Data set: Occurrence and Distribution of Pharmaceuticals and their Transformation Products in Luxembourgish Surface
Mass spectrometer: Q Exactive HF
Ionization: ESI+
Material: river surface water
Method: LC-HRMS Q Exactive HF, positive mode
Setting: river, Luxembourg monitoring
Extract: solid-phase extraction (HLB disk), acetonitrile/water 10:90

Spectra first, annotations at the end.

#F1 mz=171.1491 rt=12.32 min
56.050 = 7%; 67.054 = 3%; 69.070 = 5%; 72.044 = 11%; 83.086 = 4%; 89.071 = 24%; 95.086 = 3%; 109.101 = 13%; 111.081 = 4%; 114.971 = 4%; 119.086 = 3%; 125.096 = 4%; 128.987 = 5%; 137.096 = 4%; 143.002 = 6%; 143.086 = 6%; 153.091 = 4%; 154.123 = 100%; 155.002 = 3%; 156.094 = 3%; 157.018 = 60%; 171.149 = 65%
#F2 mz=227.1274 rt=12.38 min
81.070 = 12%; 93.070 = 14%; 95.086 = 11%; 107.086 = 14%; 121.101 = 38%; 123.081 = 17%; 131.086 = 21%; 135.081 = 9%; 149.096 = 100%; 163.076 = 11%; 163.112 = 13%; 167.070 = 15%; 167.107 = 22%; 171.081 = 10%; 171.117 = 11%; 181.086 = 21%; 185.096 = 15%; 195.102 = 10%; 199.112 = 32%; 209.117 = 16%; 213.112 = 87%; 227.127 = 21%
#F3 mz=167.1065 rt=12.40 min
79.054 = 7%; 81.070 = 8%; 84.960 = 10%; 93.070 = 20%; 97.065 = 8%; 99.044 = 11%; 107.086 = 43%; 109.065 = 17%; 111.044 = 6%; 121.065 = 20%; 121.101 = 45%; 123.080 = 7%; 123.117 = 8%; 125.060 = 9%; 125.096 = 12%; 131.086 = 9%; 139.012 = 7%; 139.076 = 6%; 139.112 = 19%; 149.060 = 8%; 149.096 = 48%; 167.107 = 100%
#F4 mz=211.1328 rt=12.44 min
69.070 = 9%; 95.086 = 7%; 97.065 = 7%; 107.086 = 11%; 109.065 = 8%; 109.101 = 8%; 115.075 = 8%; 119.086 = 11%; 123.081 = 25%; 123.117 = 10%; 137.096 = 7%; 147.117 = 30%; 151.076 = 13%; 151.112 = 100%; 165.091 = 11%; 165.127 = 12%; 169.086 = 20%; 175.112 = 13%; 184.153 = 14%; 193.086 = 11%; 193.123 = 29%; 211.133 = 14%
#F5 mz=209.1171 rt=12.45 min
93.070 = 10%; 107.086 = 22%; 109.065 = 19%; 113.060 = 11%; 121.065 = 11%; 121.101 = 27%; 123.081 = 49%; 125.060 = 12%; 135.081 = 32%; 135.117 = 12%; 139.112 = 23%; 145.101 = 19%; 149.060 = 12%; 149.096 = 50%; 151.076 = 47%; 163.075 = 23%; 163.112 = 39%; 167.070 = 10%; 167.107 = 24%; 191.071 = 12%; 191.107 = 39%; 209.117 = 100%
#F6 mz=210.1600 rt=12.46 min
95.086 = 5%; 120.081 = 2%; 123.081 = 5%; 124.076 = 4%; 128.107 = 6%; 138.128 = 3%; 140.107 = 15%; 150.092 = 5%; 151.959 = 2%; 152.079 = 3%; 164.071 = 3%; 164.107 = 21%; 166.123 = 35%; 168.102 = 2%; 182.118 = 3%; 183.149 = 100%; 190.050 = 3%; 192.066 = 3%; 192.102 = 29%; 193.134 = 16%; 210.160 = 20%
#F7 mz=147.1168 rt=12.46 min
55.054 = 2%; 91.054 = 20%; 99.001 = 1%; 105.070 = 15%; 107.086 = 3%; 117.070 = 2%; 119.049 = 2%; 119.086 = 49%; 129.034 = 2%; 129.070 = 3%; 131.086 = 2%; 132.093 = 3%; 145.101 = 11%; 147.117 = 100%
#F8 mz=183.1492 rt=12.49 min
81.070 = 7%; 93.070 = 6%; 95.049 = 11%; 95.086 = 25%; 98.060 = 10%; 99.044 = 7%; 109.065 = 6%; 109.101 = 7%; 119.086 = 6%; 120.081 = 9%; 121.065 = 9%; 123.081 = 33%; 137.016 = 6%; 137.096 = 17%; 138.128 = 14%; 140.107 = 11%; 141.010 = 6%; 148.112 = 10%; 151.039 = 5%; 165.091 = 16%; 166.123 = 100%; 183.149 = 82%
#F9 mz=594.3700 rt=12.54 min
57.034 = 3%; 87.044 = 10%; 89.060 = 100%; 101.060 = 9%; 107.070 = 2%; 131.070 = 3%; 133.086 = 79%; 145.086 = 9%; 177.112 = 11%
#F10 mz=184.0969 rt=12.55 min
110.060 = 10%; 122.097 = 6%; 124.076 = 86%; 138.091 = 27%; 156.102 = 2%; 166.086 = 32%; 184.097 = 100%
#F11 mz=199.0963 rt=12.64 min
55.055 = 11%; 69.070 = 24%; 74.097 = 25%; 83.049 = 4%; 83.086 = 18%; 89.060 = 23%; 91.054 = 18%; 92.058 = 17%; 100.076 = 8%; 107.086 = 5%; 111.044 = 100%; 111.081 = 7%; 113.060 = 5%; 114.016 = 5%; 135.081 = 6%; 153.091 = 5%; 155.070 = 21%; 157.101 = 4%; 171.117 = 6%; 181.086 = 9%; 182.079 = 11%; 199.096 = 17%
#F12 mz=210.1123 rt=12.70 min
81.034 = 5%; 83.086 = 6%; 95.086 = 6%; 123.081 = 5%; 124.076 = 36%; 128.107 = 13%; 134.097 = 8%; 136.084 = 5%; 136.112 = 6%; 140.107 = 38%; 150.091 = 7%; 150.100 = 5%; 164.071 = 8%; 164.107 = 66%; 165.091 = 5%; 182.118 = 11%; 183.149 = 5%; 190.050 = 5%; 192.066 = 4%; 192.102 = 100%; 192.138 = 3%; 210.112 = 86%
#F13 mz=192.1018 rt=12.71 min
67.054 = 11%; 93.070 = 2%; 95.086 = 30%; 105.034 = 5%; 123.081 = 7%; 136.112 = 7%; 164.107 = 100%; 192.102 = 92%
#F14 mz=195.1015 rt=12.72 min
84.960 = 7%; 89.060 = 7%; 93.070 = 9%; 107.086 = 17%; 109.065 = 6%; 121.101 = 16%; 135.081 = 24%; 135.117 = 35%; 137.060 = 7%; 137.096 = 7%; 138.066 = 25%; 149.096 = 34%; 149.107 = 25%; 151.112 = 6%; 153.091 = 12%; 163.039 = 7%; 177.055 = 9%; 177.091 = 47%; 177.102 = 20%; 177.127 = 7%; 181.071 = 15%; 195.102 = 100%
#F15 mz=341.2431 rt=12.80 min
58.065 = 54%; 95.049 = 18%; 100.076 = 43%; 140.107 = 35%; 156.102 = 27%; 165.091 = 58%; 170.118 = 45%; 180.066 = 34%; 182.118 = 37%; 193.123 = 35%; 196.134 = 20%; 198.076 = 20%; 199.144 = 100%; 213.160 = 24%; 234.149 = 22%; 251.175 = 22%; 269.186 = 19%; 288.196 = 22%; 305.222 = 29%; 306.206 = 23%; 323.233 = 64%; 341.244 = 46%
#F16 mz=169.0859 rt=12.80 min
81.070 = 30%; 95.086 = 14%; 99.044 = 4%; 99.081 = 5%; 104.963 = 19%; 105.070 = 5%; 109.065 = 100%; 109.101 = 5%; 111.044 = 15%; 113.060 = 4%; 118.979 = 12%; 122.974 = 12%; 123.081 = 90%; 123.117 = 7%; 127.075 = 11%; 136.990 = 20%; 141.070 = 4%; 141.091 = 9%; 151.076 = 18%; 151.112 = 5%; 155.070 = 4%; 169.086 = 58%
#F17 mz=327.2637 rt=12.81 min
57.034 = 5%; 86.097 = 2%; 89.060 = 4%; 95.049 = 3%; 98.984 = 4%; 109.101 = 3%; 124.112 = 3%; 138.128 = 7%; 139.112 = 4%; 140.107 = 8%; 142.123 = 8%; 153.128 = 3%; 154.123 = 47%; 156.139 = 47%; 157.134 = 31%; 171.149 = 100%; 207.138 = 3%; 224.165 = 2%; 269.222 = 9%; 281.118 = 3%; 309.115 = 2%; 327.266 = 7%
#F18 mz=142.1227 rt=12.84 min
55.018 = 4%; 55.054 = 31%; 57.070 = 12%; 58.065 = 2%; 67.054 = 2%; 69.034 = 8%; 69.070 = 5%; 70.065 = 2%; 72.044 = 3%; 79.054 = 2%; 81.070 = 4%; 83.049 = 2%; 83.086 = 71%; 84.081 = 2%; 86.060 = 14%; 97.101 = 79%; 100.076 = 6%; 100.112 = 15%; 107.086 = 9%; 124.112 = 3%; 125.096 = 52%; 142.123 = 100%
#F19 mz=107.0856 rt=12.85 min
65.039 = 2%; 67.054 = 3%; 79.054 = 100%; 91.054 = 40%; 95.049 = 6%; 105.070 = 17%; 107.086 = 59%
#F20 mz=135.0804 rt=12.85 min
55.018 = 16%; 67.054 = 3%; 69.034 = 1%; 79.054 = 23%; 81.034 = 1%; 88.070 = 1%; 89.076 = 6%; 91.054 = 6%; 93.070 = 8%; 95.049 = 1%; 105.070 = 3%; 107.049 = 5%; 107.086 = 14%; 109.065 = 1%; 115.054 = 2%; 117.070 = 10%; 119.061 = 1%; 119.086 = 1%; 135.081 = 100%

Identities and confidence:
F1 (171.1491): Likely formula C9H18N2O ([M+H]+, ion C9H19N2O+).
Peak assignments: 56.050 = C3H6N+; 69.070 = C5H9+; 72.044 = C3H6NO+ (loss of C6H13N); 89.071 = C3H9N2O+ (loss of C6H10); 109.101 = C8H13+ (loss of CH6N2O); 154.123 = C9H16NO+ (loss of NH3); 171.149 = C9H19N2O+ precursor
F2 (227.1274): Composition C12H19O4+; not identified further.
Peak assignments: 81.070 = C6H9+; 93.070 = C7H9+; 95.086 = C7H11+; 107.086 = C8H11+; 121.101 = C9H13+; 123.081 = C8H11O+; 131.086 = C10H11+ (loss of C2H8O4); 135.081 = C9H11O+ (loss of C3H8O3); 149.096 = C10H13O+ (loss of C2H6O3); 163.076 = C10H11O2+ (loss of C2H8O2); 163.112 = C11H15O+ (loss of CH2O2 + H2O); 167.070 = C9H11O3+ (loss of C3H8O); 167.107 = C10H15O2+ (loss of C2H4O2); 181.086 = C10H13O3+ (loss of C2H6O); 195.102 = C11H15O3+ (loss of CH4O); 209.117 = C12H17O3+ (loss of H2O); 213.112 = C11H17O4+ (loss of CH2); 227.127 = C12H19O4+ precursor
F3 (167.1065): Composition C10H15O2+; not identified further.
Peak assignments: 79.054 = C6H7+ (loss of C4H8O2); 81.070 = C6H9+ (loss of C4H6O2); 93.070 = C7H9+ (loss of C3H6O2); 97.065 = C6H9O+ (loss of C4H6O); 99.044 = C5H7O2+ (loss of C5H8); 107.086 = C8H11+ (loss of C2H4O2); 109.065 = C7H9O+ (loss of C3H6O); 111.044 = C6H7O2+ (loss of C4H8); 121.065 = C8H9O+ (loss of C2H6O); 121.101 = C9H13+ (loss of CH2O2); 123.080 = C8H11O+ (loss of C2H4O); 123.117 = C9H15+ (loss of CO2); 125.060 = C7H9O2+ (loss of C3H6); 125.096 = C8H13O+ (loss of C2H2O); 131.086 = C10H11+ (loss of 2 H2O); 139.076 = C8H11O2+ (loss of C2H4); 139.112 = C9H15O+ (loss of CO); 149.096 = C10H13O+ (loss of H2O); 167.107 = C10H15O2+ precursor
F4 (211.1328): Likely formula C12H18O3 ([M+H]+, ion C12H19O3+).
Peak assignments: 69.070 = C5H9+; 95.086 = C7H11+; 97.065 = C6H9O+; 107.086 = C8H11+; 109.065 = C7H9O+; 109.101 = C8H13+; 115.075 = C6H11O2+ (loss of C6H8O); 119.086 = C9H11+ (loss of C3H8O3); 123.081 = C8H11O+ (loss of C4H8O2); 123.117 = C9H15+ (loss of C3H4O3); 137.096 = C9H13O+ (loss of C3H6O2); 147.117 = C11H15+ (loss of CH2O2 + H2O); 151.076 = C9H11O2+ (loss of C3H8O); 151.112 = C10H15O+ (loss of C2H4O2); 165.091 = C10H13O2+ (loss of C2H6O); 165.127 = C11H17O+ (loss of CH2O2); 169.086 = C9H13O3+ (loss of C3H6); 175.112 = C12H15O+ (loss of 2 H2O); 193.123 = C12H17O2+ (loss of H2O); 211.133 = C12H19O3+ precursor
F5 (209.1171): Composition C12H17O3+; not identified further.
Peak assignments: 93.070 = C7H9+; 107.086 = C8H11+; 109.065 = C7H9O+; 113.060 = C6H9O2+ (loss of C6H8O); 121.065 = C8H9O+ (loss of C4H8O2); 121.101 = C9H13+ (loss of C3H4O3); 123.081 = C8H11O+ (loss of C4H6O2); 125.060 = C7H9O2+ (loss of C5H8O); 135.081 = C9H11O+ (loss of C3H6O2); 135.117 = C10H15+ (loss of C2H2O3); 139.112 = C9H15O+ (loss of C3H2O2); 145.101 = C11H13+ (loss of CH2O2 + H2O); 149.060 = C9H9O2+ (loss of C3H8O); 149.096 = C10H13O+ (loss of C2H4O2); 151.076 = C9H11O2+ (loss of C3H6O); 163.075 = C10H11O2+ (loss of C2H6O); 163.112 = C11H15O+ (loss of CH2O2); 167.070 = C9H11O3+ (loss of C3H6); 167.107 = C10H15O2+ (loss of C2H2O); 191.107 = C12H15O2+ (loss of H2O); 209.117 = C12H17O3+ precursor
F6 (210.1600): Likely formula C11H19N3O ([M+H]+, ion C11H20N3O+).
Peak assignments: 95.086 = C7H11+; 123.081 = C8H11O+ (loss of C3H9N3); 128.107 = C7H14NO+ (loss of C4H6N2); 140.107 = C8H14NO+ (loss of C3H6N2); 150.092 = C9H12NO+ (loss of C2H8N2); 164.107 = C10H14NO+ (loss of CH6N2); 166.123 = C10H16NO+ (loss of CH4N2); 183.149 = C10H19N2O+ (loss of HCN); 193.134 = C11H17N2O+ (loss of NH3); 210.160 = C11H20N3O+ precursor
F7 (147.1168): Composition C11H15+; not identified further.
Peak assignments: 91.054 = C7H7+ (loss of C4H8); 105.070 = C8H9+ (loss of C3H6); 107.086 = C8H11+ (loss of C3H4); 117.070 = C9H9+ (loss of C2H6); 119.086 = C9H11+ (loss of C2H4); 147.117 = C11H15+ precursor
F8 (183.1492): Composition C10H19N2O+; not identified further. Possibly an in-source product of F6.
Peak assignments: 81.070 = C6H9+; 93.070 = C7H9+ (loss of C3H10N2O); 95.049 = C6H7O+ (loss of C4H12N2); 95.086 = C7H11+ (loss of C3H8N2O); 98.060 = C5H8NO+ (loss of C5H11N); 109.065 = C7H9O+ (loss of C3H10N2); 109.101 = C8H13+ (loss of C2H6N2O); 119.086 = C9H11+ (loss of CH8N2O); 120.081 = C8H10N+ (loss of C2H9NO); 123.081 = C8H11O+ (loss of C2H8N2); 137.096 = C9H13O+ (loss of CH6N2); 138.128 = C9H16N+ (loss of CH3NO); 140.107 = C8H14NO+ (loss of C2H5N); 148.112 = C10H14N+ (loss of H2O + NH3); 166.123 = C10H16NO+ (loss of NH3); 183.149 = C10H19N2O+ precursor
F9 (594.3700): Likely formula C25H52O14 ([M+NH4]+, ion C25H56NO14+). Likely class: Glycerolipids.
Peak assignments: 87.044 = C4H7O2+; 89.060 = C4H9O2+; 101.060 = C5H9O2+; 133.086 = C6H13O3+; 145.086 = C7H13O3+; 177.112 = C8H17O4+
Candidates for C25H52O14 [M+NH4]+, with the chance of each: OCCOCCOCCOCCOCCOCCOCC(O)COCCOCCOCCOCCOCCO (in silico) 7%; OCCOCCOCCOCCOCCOCCOCCOCCOCCOCCOCCOCC(O)CO (in silico) 5%; COC(O)COCCOCCOCCOCCOCCOCCOCCOCCOCCOCCOCCO 4%; OCCOCCOCCOCCOCCOCCOCCOCC(O)COCCOCCOCCOCCO (in silico) 3%; none of these 81%
F10 (184.0969): Likely formula C9H13NO3 ([M+H]+, ion C9H14NO3+).
Peak assignments: 110.060 = C6H8NO+ (loss of C3H6O2); 122.097 = C8H12N+ (loss of CH2O3); 124.076 = C7H10NO+ (loss of C2H4O2); 138.091 = C8H12NO+ (loss of CH2O2); 166.086 = C9H12NO2+ (loss of H2O); 184.097 = C9H14NO3+ precursor
Candidates for C9H13NO3 [M+H]+, with the chance of each: CC1(C)OC(=O)C2C(=O)NCCC21 7%; O=C(O)CC12CCCN1C(=O)CC2 (in silico) 4%; none of these 89%
F11 (199.0963): Composition C10H15O4+; not identified further.
Peak assignments: 55.055 = C4H7+; 69.070 = C5H9+; 83.049 = C5H7O+; 83.086 = C6H11+; 89.060 = C4H9O2+; 91.054 = C7H7+; 107.086 = C8H11+ (loss of C2H4O4); 111.044 = C6H7O2+ (loss of C4H8O2); 111.081 = C7H11O+ (loss of C3H4O3); 113.060 = C6H9O2+ (loss of C4H6O2); 135.081 = C9H11O+ (loss of CH2O2 + H2O); 153.091 = C9H13O2+ (loss of CH2O2); 155.070 = C8H11O3+ (loss of C2H4O); 181.086 = C10H13O3+ (loss of H2O); 199.096 = C10H15O4+ precursor
F12 (210.1123): Likely formula C11H15NO3 ([M+H]+, ion C11H16NO3+).
Peak assignments: 81.034 = C5H5O+; 83.086 = C6H11+; 95.086 = C7H11+; 123.081 = C8H11O+ (loss of C3H5NO2); 124.076 = C7H10NO+ (loss of C4H6O2); 128.107 = C7H14NO+ (loss of C4H2O2); 134.097 = C9H12N+ (loss of C2H4O3); 136.112 = C9H14N+ (loss of C2H2O3); 140.107 = C8H14NO+ (loss of C3H2O2); 150.091 = C9H12NO+ (loss of C2H4O2); 164.071 = C9H10NO2+ (loss of C2H6O); 164.107 = C10H14NO+ (loss of CH2O2); 165.091 = C10H13O2+ (loss of CH3NO); 182.118 = C10H16NO2+ (loss of CO); 192.102 = C11H14NO2+ (loss of H2O); 210.112 = C11H16NO3+ precursor
F13 (192.1018): Composition C11H14NO2+; not identified further.
Peak assignments: 67.054 = C5H7+; 95.086 = C7H11+ (loss of C4H3NO2); 105.034 = C7H5O+ (loss of C4H9NO); 123.081 = C8H11O+ (loss of C3H3NO); 136.112 = C9H14N+ (loss of C2O2); 164.107 = C10H14NO+ (loss of CO); 192.102 = C11H14NO2+ precursor
F14 (195.1015): Composition C11H15O3+; not identified further.
Peak assignments: 93.070 = C7H9+; 107.086 = C8H11+ (loss of C3H4O3); 109.065 = C7H9O+ (loss of C4H6O2); 121.101 = C9H13+ (loss of C2H2O3); 135.081 = C9H11O+ (loss of C2H4O2); 137.060 = C8H9O2+ (loss of C3H6O); 137.096 = C9H13O+ (loss of C2H2O2); 149.096 = C10H13O+ (loss of CH2O2); 153.091 = C9H13O2+ (loss of C2H2O); 177.091 = C11H13O2+ (loss of H2O); 195.102 = C11H15O3+ precursor
F15 (341.2431): Ion formula probably C18H33N2O4+.
Peak assignments: 58.065 = C3H8N+; 95.049 = C6H7O+; 100.076 = C5H10NO+; 140.107 = C8H14NO+; 156.102 = C8H14NO2+; 165.091 = C10H13O2+; 170.118 = C9H16NO2+; 180.066 = C9H10NO3+; 182.118 = C10H16NO2+; 193.123 = C12H17O2+; 196.134 = C11H18NO2+; 198.076 = C9H12NO4+; 199.144 = C10H19N2O2+; 213.160 = C11H21N2O2+; 251.175 = C14H23N2O2+ (loss of C4H10O2); 269.186 = C14H25N2O3+ (loss of C4H8O); 288.196 = C18H26NO2+ (loss of 2 H2O + NH3); 305.222 = C18H29N2O2+ (loss of 2 H2O); 306.206 = C18H28NO3+ (loss of H2O + NH3); 323.233 = C18H31N2O3+ (loss of H2O); 341.244 = C18H33N2O4+ precursor
F16 (169.0859): Composition C9H13O3+; not identified further.
Peak assignments: 81.070 = C6H9+ (loss of C3H4O3); 95.086 = C7H11+ (loss of C2H2O3); 99.081 = C6H11O+ (loss of C3H2O2); 105.070 = C8H9+ (loss of CH2O2 + H2O); 109.065 = C7H9O+ (loss of C2H4O2); 111.044 = C6H7O2+ (loss of C3H6O); 113.060 = C6H9O2+ (loss of C3H4O); 123.081 = C8H11O+ (loss of CH2O2); 127.075 = C7H11O2+ (loss of C2H2O); 141.091 = C8H13O2+ (loss of CO); 151.076 = C9H11O2+ (loss of H2O); 155.070 = C8H11O3+ (loss of CH2); 169.086 = C9H13O3+ precursor
Candidates for C9H12O3 [M+H]+, with the chance of each: 3-methyl-2-(3-oxobutyl)-2H-furan-5-one, CC(=O)CCC1OC(=O)C=C1C 18%; Epoxyoxophorone, CC1(C)CC(=O)C2OC2(C)C1=O 4%; 2-(3-oxobutyl)cyclopentane-1,3-dione, CC(=O)CCC1C(=O)CCC1=O 3%; CC(=O)CCC1=C(C)COC1=O (in silico) 3%; none of these 72%
F17 (327.2637): Composition C18H35N2O3+; not identified further.
Peak assignments: 57.034 = C3H5O+; 138.128 = C9H16N+; 139.112 = C9H15O+; 140.107 = C8H14NO+; 142.123 = C8H16NO+; 154.123 = C9H16NO+; 156.139 = C9H18NO+; 157.134 = C8H17N2O+; 171.149 = C9H19N2O+; 269.222 = C15H29N2O2+ (loss of C3H6O); 327.266 = C18H35N2O3+ precursor
F18 (142.1227): Composition C8H16NO+; not identified further.
Peak assignments: 55.018 = C3H3O+ (loss of C5H13N); 55.054 = C4H7+ (loss of C4H9NO); 57.070 = C4H9+ (loss of C4H7NO); 69.034 = C4H5O+ (loss of C4H11N); 69.070 = C5H9+ (loss of C3H7NO); 81.070 = C6H9+ (loss of C2H7NO); 83.086 = C6H11+ (loss of C2H5NO); 86.060 = C4H8NO+ (loss of C4H8); 97.101 = C7H13+ (loss of CH3NO); 100.076 = C5H10NO+ (loss of C3H6); 100.112 = C6H14N+ (loss of C2H2O); 107.086 = C8H11+ (loss of H2O + NH3); 125.096 = C8H13O+ (loss of NH3); 142.123 = C8H16NO+ precursor
F19 (107.0856): Composition C8H11+; not identified further.
Peak assignments: 79.054 = C6H7+ (loss of C2H4); 91.054 = C7H7+ (loss of CH4); 107.086 = C8H11+ precursor
F20 (135.0804): Composition C9H11O+; not identified further. Possibly formed in the source.
Peak assignments: 55.018 = C3H3O+ (loss of C6H8); 67.054 = C5H7+ (loss of C4H4O); 79.054 = C6H7+ (loss of C3H4O); 91.054 = C7H7+ (loss of C2H4O); 93.070 = C7H9+ (loss of C2H2O); 95.049 = C6H7O+ (loss of C3H4); 105.070 = C8H9+ (loss of CH2O); 107.049 = C7H7O+ (loss of C2H4); 107.086 = C8H11+ (loss of CO); 109.065 = C7H9O+ (loss of C2H2); 117.070 = C9H9+ (loss of H2O); 135.081 = C9H11O+ precursor
